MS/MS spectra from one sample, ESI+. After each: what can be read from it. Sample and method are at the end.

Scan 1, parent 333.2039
57.070 = 11 = C4H9+
67.055 = 18 = C5H7+
69.070 = 14 = C5H9+
71.086 = 6 = C5H11+
79.054 = 9 = C6H7+
81.070 = 20 = C6H9+
83.086 = 10 = C6H11+
87.044 = 10 = C4H7O2+
95.086 = 24 = C7H11+
97.065 = 10 = C6H9O+
107.086 = 10 = C8H11+
109.101 = 29 = C8H13+
121.101 = 12 = C9H13+
123.117 = 8 = C9H15+
125.096 = 8 = C8H13O+
137.097 = 7 = C9H13O+
149.060 = 10 = C9H9O2+
155.107 = 27 = C9H15O2+
173.117 = 41 = C9H17O3+
174.121 = 8
279.232 = 16
333.204 = 100 = precursor
What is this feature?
Composition C18H30NaO4+; not identified further. Another ion of the same compound would help confirm this. Confidence 0.94. Elutes at 4.5 min.

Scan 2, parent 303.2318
69.070 = 6 = C5H9+
81.070 = 15 = C6H9+
90.977 = 30
93.070 = 8 = C7H9+
95.086 = 15 = C7H11+
105.070 = 8 = C8H9+
107.086 = 6 = C8H11+
109.101 = 15 = C8H13+
113.060 = 100 = C6H9O2+
119.086 = 11 = C9H11+
121.101 = 14 = C9H13+
123.117 = 7 = C9H15+
133.102 = 6 = C10H13+
135.117 = 7 = C10H15+
147.081 = 8 = C10H11O+
147.117 = 6 = C11H15+
149.133 = 6 = C11H17+
159.117 = 8 = C12H15+
161.096 = 6 = C11H13O+
161.133 = 6 = C12H17+
229.196 = 7 = C17H25+
303.232 = 20 = precursor
Annotation?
Composition C20H31O2+; not identified further. Confidence 1.00. Elutes at 4.5 min.

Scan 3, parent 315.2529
67.055 = 29 = C5H7+
69.070 = 27 = C5H9+
81.070 = 71 = C6H9+
83.086 = 17 = C6H11+
93.070 = 16 = C7H9+
95.086 = 69 = C7H11+
97.101 = 17 = C7H13+
107.086 = 23 = C8H11+
109.101 = 47 = C8H13+
119.086 = 17 = C9H11+
121.101 = 36 = C9H13+
123.117 = 28 = C9H15+
133.102 = 15 = C10H13+
135.117 = 13 = C10H15+
147.117 = 14 = C11H15+
149.060 = 31
149.133 = 15 = C11H17+
256.263 = 13
261.221 = 43 = C18H29O+
279.232 = 100 = C18H31O2+
280.236 = 28
297.243 = 18 = C18H33O3+
What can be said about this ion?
Likely formula C18H34O4 ([M+H]+, ion C18H35O4+). Confidence 0.79. Elutes at 4.6 min.
Structure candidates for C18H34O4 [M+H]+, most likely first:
- 18-hydroxy-(9,10)-epoxy-octadecanoate, O=C(O)CCCCCCCC1OC1CCCCCCCCO 0.10
- other 0.90

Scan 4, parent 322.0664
81.070 = 6
95.086 = 5
107.086 = 3
109.101 = 3
121.101 = 7
133.102 = 2
152.026 = 20 = C8H7ClN+
153.030 = 2
154.023 = 4
155.026 = 11 = C8H8ClO+
183.021 = 15 = C9H8ClO2+
184.053 = 82 = C9H11ClNO+
185.018 = 3 = C9H10ClS+
185.056 = 9
186.050 = 14 = C12H10S+•
191.180 = 4
199.170 = 13
212.048 = 100 = C10H11ClNO2+
213.051 = 9
214.045 = 17 = C10H13ClNS+
303.232 = 4
322.067 = 23 = precursor
Identity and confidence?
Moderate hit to Clopidogrel, COC(=O)C(c1ccccc1Cl)N1CCc2sccc2C1; C16H16ClNO2S as [M+H]+. The formula is firmer than the structure. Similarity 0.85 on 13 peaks. Elutes at 4.6 min.

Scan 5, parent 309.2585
67.055 = 8 = C5H7+
81.070 = 12 = C6H9+
93.070 = 10 = C7H9+
95.086 = 11 = C7H11+
107.086 = 8 = C8H11+
113.060 = 9
119.086 = 8 = C9H11+
121.101 = 10 = C9H13+
133.101 = 9 = C10H13+
145.101 = 47 = C11H13+
147.117 = 11 = C11H15+
149.133 = 15 = C11H17+
159.117 = 7 = C12H15+
161.132 = 8 = C12H17+
199.149 = 7 = C15H19+
201.164 = 9 = C15H21+
213.164 = 7 = C16H21+
215.180 = 12 = C16H23+
275.201 = 11
291.195 = 7
293.211 = 11
309.258 = 100 = precursor
What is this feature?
Composition C23H33+; not identified further. May be an in-source fragment. Confidence 0.98. Elutes at 4.7 min.

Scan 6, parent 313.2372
67.055 = 58 = C5H7+
69.070 = 34 = C5H9+
71.086 = 43 = C5H11+
81.070 = 100 = C6H9+
83.086 = 27 = C6H11+
93.070 = 50 = C7H9+
95.085 = 59 = C7H11+
99.081 = 40 = C6H11O+
105.070 = 36 = C8H9+
107.086 = 44 = C8H11+
109.101 = 45 = C8H13+
119.086 = 28 = C9H11+
121.102 = 34 = C9H13+
123.117 = 31 = C9H15+
133.102 = 34 = C10H13+
135.117 = 32 = C10H15+
147.117 = 68 = C11H15+
149.060 = 76
149.133 = 28 = C11H17+
151.112 = 37 = C10H15O+
165.128 = 49 = C11H17O+
277.217 = 59 = C18H29O2+
Annotation?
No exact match. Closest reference: FA 18:3;O ([M+H]+ 295.2268), shifted by +18.0106 (+H2O). (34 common, 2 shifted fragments) Ion formula C18H33O4+. Likely change: water added: a hydrated form, or a less dehydrated ion of the same compound. The link is tentative. Elutes at 4.7 min.

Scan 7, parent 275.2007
67.055 = 17 = C5H7+
69.070 = 18 = C5H9+
79.054 = 26 = C6H7+
81.070 = 33 = C6H9+
91.054 = 26 = C7H7+
93.070 = 37 = C7H9+
95.086 = 25 = C7H11+
105.070 = 35 = C8H9+
107.086 = 27 = C8H11+
109.101 = 19 = C8H13+
119.086 = 43 = C9H11+
121.101 = 19 = C9H13+
131.086 = 16 = C10H11+
133.102 = 54 = C10H13+
135.117 = 16 = C10H15+
145.101 = 24 = C11H13+
147.117 = 35 = C11H15+
159.117 = 15 = C12H15+
161.133 = 15 = C12H17+
163.112 = 15 = C11H15O+
257.190 = 15 = C18H25O+
275.201 = 100 = precursor
Best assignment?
Composition C18H27O2+; not identified further. Confidence 1.00. Elutes at 4.7 min.

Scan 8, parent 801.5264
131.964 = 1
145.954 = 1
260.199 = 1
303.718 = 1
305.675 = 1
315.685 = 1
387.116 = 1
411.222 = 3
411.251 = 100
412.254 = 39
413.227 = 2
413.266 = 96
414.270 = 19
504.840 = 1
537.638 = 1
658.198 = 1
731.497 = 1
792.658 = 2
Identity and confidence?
Unknown. Elutes at 4.8 min.

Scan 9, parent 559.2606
79.055 = 3
116.131 = 3
249.094 = 6
250.103 = 100 = C17H13FN+
251.106 = 15
276.118 = 24 = C19H15FN+
277.122 = 5
280.149 = 6
292.150 = 35 = C20H19FN+
293.154 = 9
294.166 = 7 = C20H21FN+
302.134 = 4
320.146 = 4 = C21H19FNO+
357.202 = 12 = C26H26F+
362.156 = 6 = C23H21FNO2+
380.166 = 14
393.243 = 4
422.213 = 13
440.223 = 79
441.227 = 34
466.202 = 8
559.261 = 4 = precursor
What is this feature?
Likely formula C33H35FN2O5 ([M+H]+, ion C33H36FN2O5+). Confidence 0.98. Elutes at 4.8 min.

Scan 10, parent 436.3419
69.070 = 77 = C5H9+
93.070 = 53 = C7H9+
95.119 = 30
97.065 = 47 = C6H9O+
99.044 = 100 = C5H7O2+
101.060 = 37 = C5H9O2+
101.876 = 31
102.876 = 31
117.086 = 31
119.086 = 42 = C9H11+
121.946 = 33
123.081 = 48 = C8H11O+
135.117 = 36 = C10H15+
140.175 = 35
147.081 = 34 = C10H11O+
161.133 = 44 = C12H17+
187.024 = 49
285.186 = 44
287.281 = 34
303.120 = 45
320.690 = 36
436.339 = 46 = precursor
Which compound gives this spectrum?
Composition C26H46NO4+; not identified further. Confidence 0.92. Elutes at 5.0 min.
Structure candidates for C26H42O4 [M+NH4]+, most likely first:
- Maxacalcitol, C=C1C(=CC=C2CCCC3(C)C2CCC3C(C)OCCC(C)(C)O)CC(O)CC1O 0.30
- C=C1C(=CC=C2CCCC3(C)C2CCC3C(C)COCC(C)(C)O)CC(O)CC1O 0.11
- other 0.59

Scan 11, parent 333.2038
57.070 = 4
67.055 = 4 = C5H7+
69.070 = 3
71.086 = 3
81.070 = 6 = C6H9+
83.086 = 6 = C6H11+
95.085 = 4 = C7H11+
97.065 = 5 = C6H9O+
97.101 = 4
105.034 = 9 = C7H5O+
109.101 = 8 = C8H13+
111.081 = 4
111.117 = 3
123.117 = 4 = C9H15+
128.954 = 6
135.117 = 3
149.060 = 100 = C9H9O2+
150.063 = 28
173.118 = 3
175.096 = 3
279.233 = 7
333.204 = 58 = precursor
Which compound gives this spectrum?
Composition C18H30NaO4+; not identified further. Another ion of the same compound would help confirm this. Confidence 0.95. Elutes at 5.2 min.

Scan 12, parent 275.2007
57.034 = 15 = C3H5O+
67.055 = 18 = C5H7+
69.070 = 11 = C5H9+
79.054 = 17 = C6H7+
81.070 = 25 = C6H9+
91.054 = 24 = C7H7+
93.070 = 29 = C7H9+
95.086 = 23 = C7H11+
105.070 = 23 = C8H9+
107.086 = 12 = C8H11+
109.101 = 12 = C8H13+
119.086 = 34 = C9H11+
121.101 = 21 = C9H13+
131.086 = 17 = C10H11+
133.102 = 34 = C10H13+
135.117 = 14 = C10H15+
145.102 = 13 = C11H13+
147.117 = 20 = C11H15+
159.117 = 19 = C12H15+
219.175 = 100 = C15H23O+
220.178 = 19
275.201 = 59 = precursor
Best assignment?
Composition C18H27O2+; not identified further. Confidence 1.00. Elutes at 5.3 min.

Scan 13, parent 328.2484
55.018 = 28 = C3H3O+
55.055 = 29 = C4H7+
67.055 = 35 = C5H7+
69.070 = 27 = C5H9+
81.070 = 49 = C6H9+
93.070 = 27 = C7H9+
95.086 = 37 = C7H11+
105.070 = 21 = C8H9+
107.086 = 40 = C8H11+
109.101 = 62 = C8H13+
119.049 = 39 = C8H7O+
119.086 = 21 = C9H11+
121.101 = 21 = C9H13+
125.096 = 54 = C8H13O+
133.102 = 75 = C10H13+
135.045 = 23 = C8H7O2+
149.060 = 76 = C9H9O2+
151.112 = 45 = C10H15O+
163.075 = 92 = C10H11O2+
275.201 = 41 = C18H27O2+
293.211 = 100 = C18H29O3+
294.214 = 20
What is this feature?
Composition C18H34NO4+; not identified further. Confidence 1.00. Elutes at 5.3 min.

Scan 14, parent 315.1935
57.070 = 2
62.982 = 1
64.978 = 2
67.055 = 2
71.086 = 2
76.040 = 2
79.055 = 1
81.070 = 3
83.086 = 2
90.977 = 3
95.086 = 3
105.034 = 17 = C7H5O+
109.101 = 1
121.102 = 2
123.117 = 1
149.060 = 100 = C9H9O2+
150.063 = 10
221.255 = 1
237.058 = 1
295.991 = 1
315.193 = 21 = precursor
Best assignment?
Composition C18H28NaO3+; not identified further. Another ion of the same compound would help confirm this. Confidence 0.97. Elutes at 5.3 min.

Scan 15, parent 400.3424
57.034 = 1
57.070 = 3
60.081 = 11 = C3H10N+
71.086 = 2
81.070 = 2
83.086 = 1
85.029 = 100 = C4H5O2+
85.101 = 2
86.032 = 5
91.889 = 2
95.086 = 2
97.101 = 1
101.060 = 1
109.101 = 3
121.101 = 1
128.954 = 4
129.055 = 1
144.102 = 2
187.129 = 1
239.237 = 1
341.269 = 3
400.342 = 24 = precursor
Identity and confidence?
Composition C23H46NO4+; not identified further. Likely class: Fatty Acyls. Confidence 1.00. Elutes at 5.4 min.

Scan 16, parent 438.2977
59.050 = 8
65.916 = 6
71.086 = 8
73.016 = 6
81.070 = 6 = C6H9+
84.081 = 18 = C5H10N+
89.060 = 29
122.958 = 7
133.086 = 19
134.960 = 7
142.949 = 31
155.011 = 12 = C3H8O5P+
193.237 = 6
266.284 = 100 = C18H36N+
267.288 = 13
284.295 = 55 = C18H38NO+
285.299 = 10
360.003 = 7
407.876 = 8
420.288 = 36
438.298 = 17 = precursor
Which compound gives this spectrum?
C21H44NO6P, [M+H]+: LPE O-16:1 or an isomer (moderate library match). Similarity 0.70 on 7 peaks. Elutes at 5.4 min.

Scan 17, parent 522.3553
57.070 = 2
60.037 = 2
60.081 = 4 = C3H10N+
69.070 = 1
78.932 = 2
81.070 = 3
86.097 = 13 = C5H12N+
89.060 = 2
95.086 = 2
104.107 = 91 = C5H14NO+
105.070 = 2
105.111 = 7
121.101 = 2
125.000 = 6 = C2H6O4P+
184.074 = 100 = C5H15NO4P+
185.077 = 5
186.050 = 2
239.092 = 2
282.083 = 2
351.968 = 2
522.357 = 7 = precursor
What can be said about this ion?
lysophosphatidylcholine; LPC 18:1; C26H52NO7P; [M+H]+. Elutes at 5.4 min.

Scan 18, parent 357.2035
55.055 = 5 = C4H7+
62.982 = 9
67.055 = 8 = C5H7+
83.086 = 6 = C6H11+
90.977 = 39
93.070 = 5 = C7H9+
95.086 = 11 = C7H11+
97.101 = 5 = C7H13+
107.086 = 8 = C8H11+
119.086 = 8 = C9H11+
121.101 = 8 = C9H13+
123.042 = 15 = C5H8NaO2+
133.101 = 12 = C10H13+
217.159 = 9 = C15H21O+
220.935 = 24
247.169 = 5 = C16H23O2+
257.151 = 100 = C15H22NaO2+
258.155 = 15
288.922 = 18
289.175 = 37
317.207 = 9
357.203 = 27 = precursor
What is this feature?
Likely formula C20H30O4 ([M+Na]+, ion C20H30NaO4+). Confidence 0.93. Elutes at 5.5 min.
Structure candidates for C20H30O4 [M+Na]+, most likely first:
- Crispanone, CC=C(C)C(=O)OC1C=C(C)CCC2(O)C(C(C)C)CC(=O)C12C 0.12
- CC=C(C)C(=O)OC1C=C(C(=O)O)CCC=C(C)CCCC1(C)C 0.12
- Lapidine, CC=C(C)C(=O)OC1CC(C)=CC(=O)C2(C)CCC(O)(C(C)C)C12 0.05
- other 0.71

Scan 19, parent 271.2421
81.070 = 21 = C6H9+
85.101 = 9 = C6H13+
93.070 = 9 = C7H9+
95.086 = 29 = C7H11+
105.070 = 8 = C8H9+
107.086 = 22 = C8H11+
109.101 = 27 = C8H13+
119.086 = 13 = C9H11+
121.101 = 23 = C9H13+
123.117 = 18 = C9H15+
133.102 = 12 = C10H13+
135.117 = 13 = C10H15+
147.117 = 15 = C11H15+
149.133 = 15 = C11H17+
159.117 = 11 = C12H15+
161.133 = 17 = C12H17+
163.148 = 13 = C12H19+
175.148 = 12 = C13H19+
201.164 = 10 = C15H21+
215.180 = 20 = C16H23+
230.248 = 26
271.242 = 100 = precursor
Identity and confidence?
Composition C20H31+; not identified further. Confidence 1.00. Elutes at 5.5 min.

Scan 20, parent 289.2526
69.070 = 25 = C5H9+
81.070 = 78 = C6H9+
90.977 = 70
93.070 = 35 = C7H9+
95.086 = 85 = C7H11+
105.070 = 24 = C8H9+
107.086 = 51 = C8H11+
109.101 = 81 = C8H13+
119.086 = 41 = C9H11+
121.101 = 73 = C9H13+
123.117 = 36 = C9H15+
135.117 = 47 = C10H15+
147.117 = 34 = C11H15+
149.133 = 76 = C11H17+
161.133 = 38 = C12H17+
163.148 = 39 = C12H19+
175.149 = 27 = C13H19+
189.165 = 20 = C14H21+
215.180 = 24 = C16H23+
231.211 = 32 = C17H27+
271.242 = 65 = C20H31+
289.253 = 100 = precursor
Which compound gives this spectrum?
Composition C20H33O+; not identified further. Confidence 1.00. Elutes at 5.5 min.

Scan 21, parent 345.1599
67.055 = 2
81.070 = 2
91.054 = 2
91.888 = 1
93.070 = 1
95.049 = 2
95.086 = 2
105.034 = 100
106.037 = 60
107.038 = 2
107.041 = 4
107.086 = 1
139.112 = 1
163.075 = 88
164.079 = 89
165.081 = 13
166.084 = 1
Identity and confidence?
No confident match or formula. Elutes at 5.6 min.

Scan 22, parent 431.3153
72.081 = 18
85.065 = 14 = C5H9O+
89.060 = 14
89.107 = 25
90.977 = 51
113.060 = 9 = C6H9O2+
119.086 = 13 = C9H11+
121.101 = 11 = C9H13+
133.086 = 8
145.102 = 8 = C11H13+
147.117 = 11 = C11H15+
157.101 = 19 = C12H13+
158.964 = 33
159.117 = 11 = C12H15+
226.952 = 31
253.195 = 51 = C19H25+
254.198 = 13
271.206 = 100 = C19H27O+
272.209 = 21
273.222 = 8 = C19H29O+
365.137 = 19
413.305 = 28 = C27H41O3+
Annotation?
Likely formula C27H42O4 ([M+H]+, ion C27H43O4+). Confidence 0.95. Elutes at 5.6 min.

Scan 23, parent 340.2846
67.055 = 8 = C5H7+
69.070 = 8 = C5H9+
79.054 = 8 = C6H7+
81.070 = 15 = C6H9+
85.065 = 9 = C5H9O+
93.070 = 9 = C7H9+
95.049 = 8 = C6H7O+
95.086 = 15 = C7H11+
107.086 = 14 = C8H11+
109.101 = 11 = C8H13+
121.102 = 10 = C9H13+
133.102 = 9 = C10H13+
135.117 = 13 = C10H15+
147.117 = 9 = C11H15+
149.133 = 12 = C11H17+
151.112 = 19 = C10H15O+
161.133 = 10 = C12H17+
167.107 = 18 = C10H15O2+
277.216 = 100 = C18H29O2+
278.220 = 24
295.227 = 10 = C18H31O3+
323.274 = 25
Identity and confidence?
Composition C20H38NO3+; not identified further. Confidence 1.00. Elutes at 5.7 min.

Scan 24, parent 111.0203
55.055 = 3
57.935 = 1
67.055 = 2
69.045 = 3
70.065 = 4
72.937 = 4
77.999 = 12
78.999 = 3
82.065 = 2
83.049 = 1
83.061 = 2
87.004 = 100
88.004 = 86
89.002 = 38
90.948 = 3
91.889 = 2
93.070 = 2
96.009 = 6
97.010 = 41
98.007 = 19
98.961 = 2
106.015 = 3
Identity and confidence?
Unknown. Elutes at 6.1 min.

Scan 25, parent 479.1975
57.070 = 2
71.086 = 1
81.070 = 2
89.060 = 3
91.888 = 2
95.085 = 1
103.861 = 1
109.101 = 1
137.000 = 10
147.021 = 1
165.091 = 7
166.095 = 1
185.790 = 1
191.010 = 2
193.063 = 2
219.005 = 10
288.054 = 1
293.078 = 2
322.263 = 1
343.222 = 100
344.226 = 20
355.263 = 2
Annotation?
Not annotated. Elutes at 6.1 min.

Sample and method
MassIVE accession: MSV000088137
